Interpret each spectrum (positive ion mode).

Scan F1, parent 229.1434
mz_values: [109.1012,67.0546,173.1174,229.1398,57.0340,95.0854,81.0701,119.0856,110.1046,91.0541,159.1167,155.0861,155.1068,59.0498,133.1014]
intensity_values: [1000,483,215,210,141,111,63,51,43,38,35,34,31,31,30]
Likely formula C12H20O4 ([M+H]+, ion C12H21O4+). RT 6.0 min.

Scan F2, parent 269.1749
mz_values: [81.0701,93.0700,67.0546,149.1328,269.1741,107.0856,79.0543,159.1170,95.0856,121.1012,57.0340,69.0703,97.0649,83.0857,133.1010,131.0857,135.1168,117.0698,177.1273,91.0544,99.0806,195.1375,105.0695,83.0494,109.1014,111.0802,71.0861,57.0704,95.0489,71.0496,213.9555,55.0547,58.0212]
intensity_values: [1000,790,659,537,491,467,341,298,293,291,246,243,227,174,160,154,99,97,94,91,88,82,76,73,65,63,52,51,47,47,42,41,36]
Peaks explained: 93.0700 C7H9+, 81.0701 C6H9+, 67.0546 C5H7+. The ion is C15H25O4+. RT 6.0 min.

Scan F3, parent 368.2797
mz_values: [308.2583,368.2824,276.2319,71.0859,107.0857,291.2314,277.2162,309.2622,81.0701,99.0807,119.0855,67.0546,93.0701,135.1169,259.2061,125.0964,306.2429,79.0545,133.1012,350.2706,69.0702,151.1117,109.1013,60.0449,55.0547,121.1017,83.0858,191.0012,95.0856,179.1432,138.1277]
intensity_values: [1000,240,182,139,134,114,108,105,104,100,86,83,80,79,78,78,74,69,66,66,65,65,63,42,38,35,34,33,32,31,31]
The ion is C21H38NO4+. RT 6.1 min.

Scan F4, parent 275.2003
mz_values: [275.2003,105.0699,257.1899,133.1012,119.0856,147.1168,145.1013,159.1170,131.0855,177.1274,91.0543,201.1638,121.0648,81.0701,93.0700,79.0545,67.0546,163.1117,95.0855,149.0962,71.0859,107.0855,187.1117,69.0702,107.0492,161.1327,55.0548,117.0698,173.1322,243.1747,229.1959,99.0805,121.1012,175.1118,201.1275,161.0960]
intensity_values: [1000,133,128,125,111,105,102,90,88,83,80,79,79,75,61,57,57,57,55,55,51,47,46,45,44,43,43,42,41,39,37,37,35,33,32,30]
Assigned ions: 257.1899 C18H25O+, 105.0699 C8H9+. The ion is C18H27O2+. Likely class: Fatty Acyls. RT 6.1 min.

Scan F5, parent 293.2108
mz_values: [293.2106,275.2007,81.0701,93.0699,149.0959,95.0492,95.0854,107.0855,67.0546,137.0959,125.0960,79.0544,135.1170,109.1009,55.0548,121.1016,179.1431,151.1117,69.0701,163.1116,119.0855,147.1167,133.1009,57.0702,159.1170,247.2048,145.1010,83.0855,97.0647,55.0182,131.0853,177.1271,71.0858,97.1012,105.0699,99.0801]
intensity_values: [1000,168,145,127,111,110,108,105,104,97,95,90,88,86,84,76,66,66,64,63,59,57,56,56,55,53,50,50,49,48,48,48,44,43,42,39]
Assigned ions: 275.2007 C18H27O2+, 149.0959 C10H13O+, 93.0699 C7H9+, 81.0701 C6H9+. The ion is C18H29O3+. Likely class: Fatty Acyls. RT 6.3 min.

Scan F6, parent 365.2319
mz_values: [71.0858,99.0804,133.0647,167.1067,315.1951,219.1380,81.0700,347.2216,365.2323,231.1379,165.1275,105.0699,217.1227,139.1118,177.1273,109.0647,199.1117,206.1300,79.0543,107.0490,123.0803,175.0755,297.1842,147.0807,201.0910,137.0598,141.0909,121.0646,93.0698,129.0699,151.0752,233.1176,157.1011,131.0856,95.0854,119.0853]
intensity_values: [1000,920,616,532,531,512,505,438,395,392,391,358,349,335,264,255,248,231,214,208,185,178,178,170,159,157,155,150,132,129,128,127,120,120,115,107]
The ion is C21H33O5+. RT 6.4 min.

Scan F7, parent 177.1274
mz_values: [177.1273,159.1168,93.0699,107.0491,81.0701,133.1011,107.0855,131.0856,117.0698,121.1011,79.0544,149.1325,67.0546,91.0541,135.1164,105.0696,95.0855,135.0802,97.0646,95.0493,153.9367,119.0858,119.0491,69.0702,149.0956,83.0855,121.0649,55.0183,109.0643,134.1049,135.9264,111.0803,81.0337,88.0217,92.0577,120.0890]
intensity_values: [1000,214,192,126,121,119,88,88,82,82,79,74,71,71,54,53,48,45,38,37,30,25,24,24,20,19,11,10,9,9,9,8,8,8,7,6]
Fragment formulas: 159.1168 C12H15+, 93.0699 C7H9+. The ion is C12H17O+. RT 6.5 min.

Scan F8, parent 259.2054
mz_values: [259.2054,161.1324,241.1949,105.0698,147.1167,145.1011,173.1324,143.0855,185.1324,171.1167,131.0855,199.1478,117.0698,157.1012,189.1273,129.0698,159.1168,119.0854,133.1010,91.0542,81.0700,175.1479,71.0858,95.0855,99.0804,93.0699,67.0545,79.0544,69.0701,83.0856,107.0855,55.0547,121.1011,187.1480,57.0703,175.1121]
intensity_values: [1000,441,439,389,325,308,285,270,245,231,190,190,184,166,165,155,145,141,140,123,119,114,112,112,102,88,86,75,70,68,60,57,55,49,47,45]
Fragment formulas: 241.1949 C18H25+, 173.1324 C13H17+, 161.1324 C12H17+, 147.1167 C11H15+, 145.1011 C11H13+, 105.0698 C8H9+. The ion is C18H27O+. Likely class: Fatty Acyls. RT 6.5 min.

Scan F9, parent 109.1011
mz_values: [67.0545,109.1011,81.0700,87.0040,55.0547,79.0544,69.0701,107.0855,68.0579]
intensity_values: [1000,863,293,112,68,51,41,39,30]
Fragment formulas: 81.0700 C6H9+, 79.0544 C6H7+, 69.0701 C5H9+, 67.0545 C5H7+, 55.0547 C4H7+. The ion is C8H13+. RT 6.6 min.

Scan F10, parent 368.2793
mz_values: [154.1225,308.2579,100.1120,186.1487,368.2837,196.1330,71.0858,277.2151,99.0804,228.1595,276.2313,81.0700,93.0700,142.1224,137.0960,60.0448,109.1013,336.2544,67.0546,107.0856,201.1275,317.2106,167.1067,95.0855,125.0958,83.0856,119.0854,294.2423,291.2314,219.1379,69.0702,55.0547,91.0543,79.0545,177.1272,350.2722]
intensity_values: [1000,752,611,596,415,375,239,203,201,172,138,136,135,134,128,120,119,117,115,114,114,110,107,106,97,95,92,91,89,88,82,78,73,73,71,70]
Peaks explained: 308.2579 C19H34NO2+, 196.1330 C11H18NO2+, 186.1487 C10H20NO2+, 154.1225 C9H16NO+, 100.1120 C6H14N+, 71.0858 C5H11+. The ion is C21H38NO4+. RT 6.6 min.

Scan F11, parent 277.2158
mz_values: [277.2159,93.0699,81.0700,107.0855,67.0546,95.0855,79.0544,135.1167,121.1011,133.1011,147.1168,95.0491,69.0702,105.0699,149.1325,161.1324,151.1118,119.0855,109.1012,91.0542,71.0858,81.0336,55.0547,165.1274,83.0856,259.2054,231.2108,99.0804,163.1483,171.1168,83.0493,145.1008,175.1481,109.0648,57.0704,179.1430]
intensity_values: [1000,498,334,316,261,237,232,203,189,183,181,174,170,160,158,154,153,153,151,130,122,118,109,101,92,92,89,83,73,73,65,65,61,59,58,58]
Main product ions: 107.0855 C8H11+, 93.0699 C7H9+, 81.0700 C6H9+. The ion is C18H29O2+. May be an in-source fragment of F10. RT 6.6 min.

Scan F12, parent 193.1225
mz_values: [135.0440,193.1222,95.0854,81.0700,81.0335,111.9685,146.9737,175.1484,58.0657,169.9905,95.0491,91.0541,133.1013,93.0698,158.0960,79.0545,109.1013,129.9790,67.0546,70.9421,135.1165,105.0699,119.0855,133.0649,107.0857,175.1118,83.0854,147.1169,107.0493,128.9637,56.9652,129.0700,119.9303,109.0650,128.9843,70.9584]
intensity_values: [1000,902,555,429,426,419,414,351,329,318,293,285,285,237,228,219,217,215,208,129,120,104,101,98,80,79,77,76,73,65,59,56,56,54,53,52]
Fragment formulas: 135.0440 C8H7O2+, 95.0854 C7H11+, 95.0491 C6H7O+, 91.0541 C7H7+, 81.0700 C6H9+, 81.0335 C5H5O+. The ion is C12H17O2+. RT 6.9 min.
Candidates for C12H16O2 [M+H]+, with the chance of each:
Benzyl isovalerate, CC(C)CC(=O)OCc1ccccc1, p=35%
2-ethyl-6-methyl-4-oxatricyclo[5.2.1.02,6]dec-8-en-3-one, CCC12C(=O)OCC1(C)C1C=CC2C1, p=10%
3-tricyclo[5.2.1.02,6]dec-4-enyl acetate, CC(=O)OC1C=CC2C3CCC(C3)C12, p=9%
CC(=O)OC1CC2CC1C1CC=CC21, p=6%
something else, p=40%

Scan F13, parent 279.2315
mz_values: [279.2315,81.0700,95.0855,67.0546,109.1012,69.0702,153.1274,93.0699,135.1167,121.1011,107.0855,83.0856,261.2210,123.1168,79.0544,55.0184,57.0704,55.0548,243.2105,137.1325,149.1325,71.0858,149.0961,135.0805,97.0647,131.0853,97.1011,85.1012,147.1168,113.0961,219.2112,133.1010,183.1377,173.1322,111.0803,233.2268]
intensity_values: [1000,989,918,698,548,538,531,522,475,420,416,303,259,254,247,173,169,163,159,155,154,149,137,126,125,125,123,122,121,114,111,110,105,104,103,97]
Peaks explained: 95.0855 C7H11+, 81.0700 C6H9+. The ion is C18H31O2+. Likely class: Fatty Acyls. RT 6.9 min.

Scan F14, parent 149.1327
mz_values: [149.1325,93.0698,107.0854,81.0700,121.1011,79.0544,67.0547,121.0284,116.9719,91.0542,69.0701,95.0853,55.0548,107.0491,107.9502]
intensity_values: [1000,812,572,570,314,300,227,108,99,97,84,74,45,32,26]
The ion is C11H17+. RT 7.0 min.

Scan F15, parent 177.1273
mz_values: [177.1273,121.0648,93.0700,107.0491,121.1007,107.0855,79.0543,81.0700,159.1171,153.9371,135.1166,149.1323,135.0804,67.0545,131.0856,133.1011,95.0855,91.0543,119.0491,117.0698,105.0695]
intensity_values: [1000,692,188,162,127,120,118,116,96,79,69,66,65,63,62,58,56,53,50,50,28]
Assigned ions: 121.0648 C8H9O+, 107.0491 C7H7O+, 93.0700 C7H9+. The ion is C12H17O+. RT 7.0 min.

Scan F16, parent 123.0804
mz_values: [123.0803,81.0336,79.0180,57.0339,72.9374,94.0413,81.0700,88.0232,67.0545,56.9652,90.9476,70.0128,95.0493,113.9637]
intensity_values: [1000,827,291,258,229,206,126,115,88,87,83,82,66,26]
Assigned ions: 81.0336 C5H5O+, 79.0180 C5H3O+. The ion is C8H11O+. May be an in-source fragment. RT 7.2 min.

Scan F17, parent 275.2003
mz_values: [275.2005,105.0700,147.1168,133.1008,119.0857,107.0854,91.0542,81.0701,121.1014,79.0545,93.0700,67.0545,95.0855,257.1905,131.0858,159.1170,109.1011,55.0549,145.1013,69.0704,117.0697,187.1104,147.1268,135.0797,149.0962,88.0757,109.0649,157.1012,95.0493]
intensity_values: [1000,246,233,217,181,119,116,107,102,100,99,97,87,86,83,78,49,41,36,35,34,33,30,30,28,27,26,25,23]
Assigned ions: 147.1168 C11H15+, 133.1008 C10H13+, 119.0857 C9H11+, 105.0700 C8H9+. The ion is C18H27O2+. Likely class: Fatty Acyls. RT 7.3 min.

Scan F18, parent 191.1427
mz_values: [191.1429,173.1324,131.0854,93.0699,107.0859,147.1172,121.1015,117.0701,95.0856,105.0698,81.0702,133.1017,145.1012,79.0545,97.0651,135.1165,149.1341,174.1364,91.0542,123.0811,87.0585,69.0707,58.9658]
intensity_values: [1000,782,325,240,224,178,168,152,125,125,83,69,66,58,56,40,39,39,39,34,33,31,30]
The ion is C13H19O+. RT 7.3 min.

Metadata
Species: Mus musculus
Acquired on: Q Exactive
Sample metadata: sex: female; extract: methanol-water (1:1); method: C18 reverse phase, positive ESI, Q Exactive; material: kidney
Study: ABX 3D Mouse Plates 17-21
Accession: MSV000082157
